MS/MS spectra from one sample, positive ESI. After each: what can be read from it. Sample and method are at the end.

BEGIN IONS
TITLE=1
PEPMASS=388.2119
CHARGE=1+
81.070 6 C6H9+
95.086 8 C7H11+
105.034 27 C7H5O+
105.070 4 C8H9+
109.101 6 C8H13+
121.102 6 C9H13+
123.117 4 C9H15+
155.107 9 C9H15O2+
163.076 100 C10H11O2+
293.248 6
303.233 9
307.263 5
321.243 15
353.272 5
END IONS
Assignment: The ion is C22H30NO5+. Elutes at 622 s.

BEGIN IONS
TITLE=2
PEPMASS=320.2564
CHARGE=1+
81.070 2 C6H9+
83.085 1 C6H11+
85.101 1 C6H13+
87.044 4 C4H7O2+
91.891 1
93.070 1 C7H9+
97.065 1 C6H9O+
113.060 1 C6H9O2+
122.105 1
123.081 16 C8H11O+ (C10H24NNaO lost)
124.084 10
131.070 3
135.117 1 C10H15+ (C8H20NNaO2 lost)
147.117 1 C11H15+ (C7H20NNaO2 lost)
161.133 1 C12H17+ (C6H18NNaO2 lost)
163.148 2 C12H19+ (C6H16NNaO2 lost)
181.159 2 C12H21O+ (C6H14NNaO lost)
186.136 1
191.016 1
263.218 1
271.169 1
302.220 2
320.257 100 precursor
END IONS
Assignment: The ion is C18H35NNaO2+. This ion alone may not settle the call. Elutes at 624 s.

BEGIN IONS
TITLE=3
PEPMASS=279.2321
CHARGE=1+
79.054 14 C6H7+
81.070 73 C6H9+ (C12H22O2 lost)
83.086 12 C6H11+ (C12H20O2 lost)
93.070 27 C7H9+ (C11H22O2 lost)
95.086 56 C7H11+ (C11H20O2 lost)
107.086 20 C8H11+ (C10H20O2 lost)
109.101 41 C8H13+ (C10H18O2 lost)
111.081 10 C7H11O+ (C11H20O lost)
119.086 17 C9H11+ (C9H20O2 lost)
121.101 49 C9H13+ (C9H18O2 lost)
123.081 22 C8H11O+ (C10H20O lost)
123.117 22 C9H15+ (C9H16O2 lost)
127.112 19 C8H15O+ (C10H16O lost)
133.101 11 C10H13+ (C8H18O2 lost)
135.117 27 C10H15+ (C8H16O2 lost)
137.096 26 C9H13O+ (C9H18O lost)
139.112 14 C9H15O+ (C9H16O lost)
141.128 34 C9H17O+ (C9H14O lost)
143.085 11 C11H11+ (C7H20O2 lost)
149.024 45
149.096 11 C10H13O+ (C8H18O lost)
149.133 14 C11H17+ (C7H14O2 lost)
151.112 12 C10H15O+ (C8H16O lost)
159.117 9
161.133 13 C12H17+ (C6H14O2 lost)
167.085 10
173.132 11
195.081 14
219.058 10
219.175 13 C15H23O+ (C3H8O lost)
223.076 26
243.211 14 C18H27+ (2 H2O lost)
251.070 15
261.185 10
261.221 30 C18H29O+ (H2O lost)
279.232 100 precursor
END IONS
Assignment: The ion is C18H31O2+. Class: Fatty Acyls. Elutes at 607 s.

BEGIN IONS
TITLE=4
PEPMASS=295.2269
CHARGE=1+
81.070 16 C6H9+
83.086 10 C6H11+
93.070 12 C7H9+
95.086 23 C7H11+
97.101 6 C7H13+ (C11H18O3 lost)
105.070 7 C8H9+ (C10H22O3 lost)
107.086 18 C8H11+ (C10H20O3 lost)
109.101 35 C8H13+ (C10H18O3 lost)
119.086 9 C9H11+ (C9H20O3 lost)
121.101 17 C9H13+ (C9H18O3 lost)
123.081 10 C8H11O+ (C10H20O2 lost)
123.117 11 C9H15+ (C9H16O3 lost)
125.096 7 C8H13O+ (C10H18O2 lost)
133.101 11 C10H13+ (C8H18O3 lost)
135.117 14 C10H15+ (C8H16O3 lost)
137.096 14 C9H13O+ (C9H18O2 lost)
147.117 11 C11H15+ (C7H16O3 lost)
149.133 67 C11H17+ (C7H14O3 lost)
151.112 9 C10H15O+ (C8H16O2 lost)
161.133 9 C12H17+ (C6H14O3 lost)
165.128 10 C11H17O+ (C7H14O2 lost)
171.119 7
175.148 6 C13H19+ (C5H12O3 lost)
179.143 13 C12H19O+ (C6H12O2 lost)
193.159 6 C13H21O+ (C5H10O2 lost)
201.164 9 C15H21+ (C3H10O3 lost)
219.174 6 C15H23O+ (C3H8O2 lost)
231.211 13 C17H27+ (CH2O2 + H2O lost)
241.195 7 C18H25+ (3 H2O lost)
249.222 30 C17H29O+ (CH2O2 lost)
259.206 9 C18H27O+ (2 H2O lost)
260.173 7
263.164 9
277.216 100 C18H29O2+ (H2O lost)
278.220 9
295.226 29 precursor
END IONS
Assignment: The ion is C18H31O3+. Elutes at 600 s.

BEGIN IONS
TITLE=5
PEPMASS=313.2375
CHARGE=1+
79.055 9 C6H7+
81.070 20 C6H9+
83.086 15 C6H11+
85.065 6 C5H9O+
91.054 8 C7H7+
93.070 20 C7H9+
95.086 27 C7H11+
97.065 6 C6H9O+
97.101 9 C7H13+
98.984 21
105.070 8 C8H9+
107.086 19 C8H11+
109.101 18 C8H13+
111.081 8 C7H11O+
119.086 13 C9H11+ (C9H22O4 lost)
121.101 29 C9H13+ (C9H20O4 lost)
123.117 8 C9H15+ (C9H18O4 lost)
131.086 8 C10H11+ (C8H22O4 lost)
133.101 18 C10H13+ (C8H20O4 lost)
135.117 21 C10H15+ (C8H18O4 lost)
137.096 10 C9H13O+ (C9H20O3 lost)
147.117 13 C11H15+ (C7H18O4 lost)
149.133 9 C11H17+ (C7H16O4 lost)
151.112 8 C10H15O+ (C8H18O3 lost)
161.133 10 C12H17+ (C6H16O4 lost)
175.148 7
203.180 11 C15H23+ (C3H10O4 lost)
213.164 10 C16H21+ (C2H12O4 lost)
231.175 10 C16H23O+ (C2H10O3 lost)
249.185 60 C16H25O2+ (C2H8O2 lost)
249.222 12 C17H29O+ (CH2O2 + H2O lost)
253.217 14 C16H29O2+ (C2H4O2 lost)
263.200 9 C17H27O2+ (CH6O2 lost)
268.264 11
277.216 19 C18H29O2+ (2 H2O lost)
281.211 100 C17H29O3+ (CH4O lost)
END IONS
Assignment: The ion is C18H33O4+. Elutes at 606 s.

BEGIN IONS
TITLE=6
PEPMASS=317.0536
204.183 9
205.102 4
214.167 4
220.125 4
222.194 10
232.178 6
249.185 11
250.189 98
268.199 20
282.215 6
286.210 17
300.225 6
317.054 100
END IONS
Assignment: No annotation. Elutes at 614 s.

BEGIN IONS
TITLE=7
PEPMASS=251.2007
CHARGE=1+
81.070 7 C6H9+ (C10H18O2 lost)
85.065 7 C5H9O+ (C11H18O lost)
91.054 7 C7H7+ (C9H20O2 lost)
93.070 9 C7H9+ (C9H18O2 lost)
95.086 15 C7H11+ (C9H16O2 lost)
105.070 22 C8H9+ (C8H18O2 lost)
107.086 12 C8H11+ (C8H16O2 lost)
109.101 8 C8H13+ (C8H14O2 lost)
119.086 20 C9H11+ (C7H16O2 lost)
121.101 10 C9H13+ (C7H14O2 lost)
123.117 5 C9H15+ (C7H12O2 lost)
131.086 6 C10H11+ (C6H16O2 lost)
133.101 26 C10H13+ (C6H14O2 lost)
135.117 7 C10H15+ (C6H12O2 lost)
145.101 17
147.117 5 C11H15+ (C5H12O2 lost)
149.133 4 C11H17+ (C5H10O2 lost)
159.117 38
161.133 22 C12H17+ (C4H10O2 lost)
163.112 19 C11H15O+ (C5H12O lost)
173.133 6 C13H17+ (C3H10O2 lost)
175.148 100 C13H19+ (C3H8O2 lost)
177.128 6 C12H17O+ (C4H10O lost)
177.164 8 C13H21+ (C3H6O2 lost)
193.159 11 C13H21O+ (C3H6O lost)
201.164 58 C15H21+ (CH6O2 lost)
219.175 90 C15H23O+ (CH4O lost)
251.201 18 precursor
END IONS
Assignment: The ion is C16H27O2+. Elutes at 627 s.

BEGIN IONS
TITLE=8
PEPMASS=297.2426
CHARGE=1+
81.070 31 C6H9+
83.086 8 C6H11+
85.065 19
93.070 8 C7H9+
95.086 100 C7H11+
97.065 5 C6H9O+
97.101 5 C7H13+
107.086 7 C8H11+ (C10H22O3 lost)
109.101 14 C8H13+ (C10H20O3 lost)
119.086 5 C9H11+ (C9H22O3 lost)
121.101 18 C9H13+ (C9H20O3 lost)
123.117 8 C9H15+ (C9H18O3 lost)
133.101 4
135.117 12 C10H15+ (C8H18O3 lost)
137.132 5 C10H17+ (C8H16O3 lost)
139.112 4
147.117 4 C11H15+ (C7H18O3 lost)
149.133 7 C11H17+ (C7H16O3 lost)
151.148 55 C11H19+ (C7H14O3 lost)
161.133 5 C12H17+ (C6H16O3 lost)
163.148 5 C12H19+ (C6H14O3 lost)
177.164 15 C13H21+ (C5H12O3 lost)
181.159 4 C12H21O+ (C6H12O2 lost)
187.148 4
195.175 7
223.170 4
233.227 12 C17H29+ (CH2O2 + H2O lost)
234.231 7
243.211 8 C18H27+ (3 H2O lost)
251.238 42 C17H31O+ (CH2O2 lost)
261.221 14 C18H29O+ (2 H2O lost)
262.225 6
279.232 38 C18H31O2+ (H2O lost)
280.236 5
281.052 8
283.030 11
END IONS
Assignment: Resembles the [M+H]+ spectrum of 8-hydroxy-8-(3-octyloxiran-2-yl)octanoic acid (CCCCCCCCC1OC1C(O)CCCCCCC(=O)O, m/z 315.2530); the precursor differs by -H2O. That gives C18H33O3+. Treat the relationship as a lead only. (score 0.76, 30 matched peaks). Elutes at 625 s.

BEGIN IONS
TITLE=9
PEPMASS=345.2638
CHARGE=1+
79.055 4 C6H7+
81.070 8 C6H9+
83.086 4 C6H11+
91.054 8 C7H7+
93.070 10 C7H9+
95.086 11 C7H11+
107.086 8 C8H11+
109.101 7 C8H13+
119.086 79 C9H11+
121.101 16 C9H13+
123.080 4 C8H11O+
133.101 6 C10H13+
135.044 5 C8H7O2+
135.117 12 C10H15+
137.096 65 C9H13O+
147.081 21 C10H11O+ (C9H26O4 lost)
147.117 4 C11H15+ (C8H22O5 lost)
149.133 4 C11H17+ (C8H20O5 lost)
161.132 4 C12H17+ (C7H20O5 lost)
165.091 100 C10H13O2+ (C9H24O3 lost)
183.102 15 C10H15O3+ (C9H22O2 lost)
197.117 55
201.112 21 C10H17O4+ (C9H20O lost)
215.128 17 C11H19O4+ (C8H18O lost)
227.179 6 C17H23+ (C2H14O5 lost)
235.206 5 C16H27O+ (C3H10O4 lost)
245.191 5 C17H25O+ (C2H12O4 lost)
263.201 52 C17H27O2+ (C2H10O3 lost)
268.236 9
278.220 4
295.227 13 C18H31O3+ (CH6O2 lost)
296.231 28
END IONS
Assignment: Ion C19H37O5+, likely [M+H]+ of C19H36O5; structure open. Elutes at 626 s.

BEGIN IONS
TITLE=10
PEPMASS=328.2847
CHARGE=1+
81.070 15 C6H9+
93.070 8 C7H9+
95.086 22 C7H11+
97.101 8 C7H13+
107.086 7 C8H11+
109.101 32 C8H13+
119.086 18 C9H11+
121.101 6 C9H13+
123.117 6 C9H15+
127.112 28 C8H15O+
133.101 6 C10H13+ (C9H25NO3 lost)
135.117 20 C10H15+ (C9H23NO3 lost)
137.096 32 C9H13O+ (C10H25NO2 lost)
147.117 6 C11H15+ (C8H23NO3 lost)
153.128 11 C10H17O+ (C9H21NO2 lost)
154.123 23 C9H16NO+ (C10H22O2 lost)
169.122 15 C10H17O2+ (C9H21NO lost)
170.154 13 C10H20NO+ (C9H18O2 lost)
186.149 100 C10H20NO2+ (C9H18O lost)
209.118 9
210.121 20
211.123 20
212.126 27
238.116 11
239.118 20
240.121 37
261.221 8 C18H29O+ (CH9NO2 lost)
265.217 8 C17H29O2+ (C2H9NO lost)
271.144 6
272.147 8
275.201 10
279.232 49 C18H31O2+ (CH7NO lost)
293.211 24
296.259 39 C18H34NO2+ (CH4O lost)
310.247 5
311.222 6
END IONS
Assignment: The ion is C19H38NO3+. Elutes at 600 s.

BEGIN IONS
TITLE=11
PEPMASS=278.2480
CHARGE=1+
79.054 18 C6H7+ (C12H25NO lost)
81.070 100 C6H9+ (C12H23NO lost)
83.086 13 C6H11+ (C12H21NO lost)
91.054 10 C7H7+ (C11H25NO lost)
93.070 33 C7H9+ (C11H23NO lost)
95.086 93 C7H11+ (C11H21NO lost)
97.065 11 C6H9O+ (C12H23N lost)
97.101 17 C7H13+ (C11H19NO lost)
99.080 9 C6H11O+ (C12H21N lost)
100.076 10 C5H10NO+ (C13H22 lost)
105.070 11 C8H9+ (C10H23NO lost)
107.086 33 C8H11+ (C10H21NO lost)
109.101 56 C8H13+ (C10H19NO lost)
111.080 11 C7H11O+ (C11H21N lost)
119.086 16 C9H11+ (C9H21NO lost)
121.101 41 C9H13+ (C9H19NO lost)
123.117 23 C9H15+ (C9H17NO lost)
131.086 18 C10H11+ (C8H21NO lost)
133.101 15 C10H13+ (C8H19NO lost)
135.117 35 C10H15+ (C8H17NO lost)
137.133 21 C10H17+ (C8H15NO lost)
145.102 22 C11H13+ (C7H19NO lost)
147.117 15 C11H15+ (C7H17NO lost)
149.133 28 C11H17+ (C7H15NO lost)
151.148 9 C11H19+ (C7H13NO lost)
159.117 19
161.133 17 C12H17+ (C6H15NO lost)
163.148 32 C12H19+ (C6H13NO lost)
171.138 19
173.133 27
177.127 10 C12H17O+ (C6H15N lost)
177.164 24 C13H21+ (C5H11NO lost)
187.148 12
243.211 52 C18H27+ (H2O + NH3 lost)
261.221 86 C18H29O+ (NH3 lost)
278.247 46 precursor
END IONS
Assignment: The ion is C18H32NO+. Elutes at 610 s.

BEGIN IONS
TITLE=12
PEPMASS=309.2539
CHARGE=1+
81.069 4
264.233 54 C17H30NO+ (CH3NO lost)
292.227 100 C18H30NO2+ (NH3 lost)
309.254 22 precursor
END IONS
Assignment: The ion is C18H33N2O2+. Elutes at 608 s.

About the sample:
Source given for the study: Ocean Environmental Samples
Acquired on: Q Exactive
Method: Q Exactive LC-MS
Dataset: 220420 PlumesBlooms EnvMetabOrbi
Keywords: Ocean
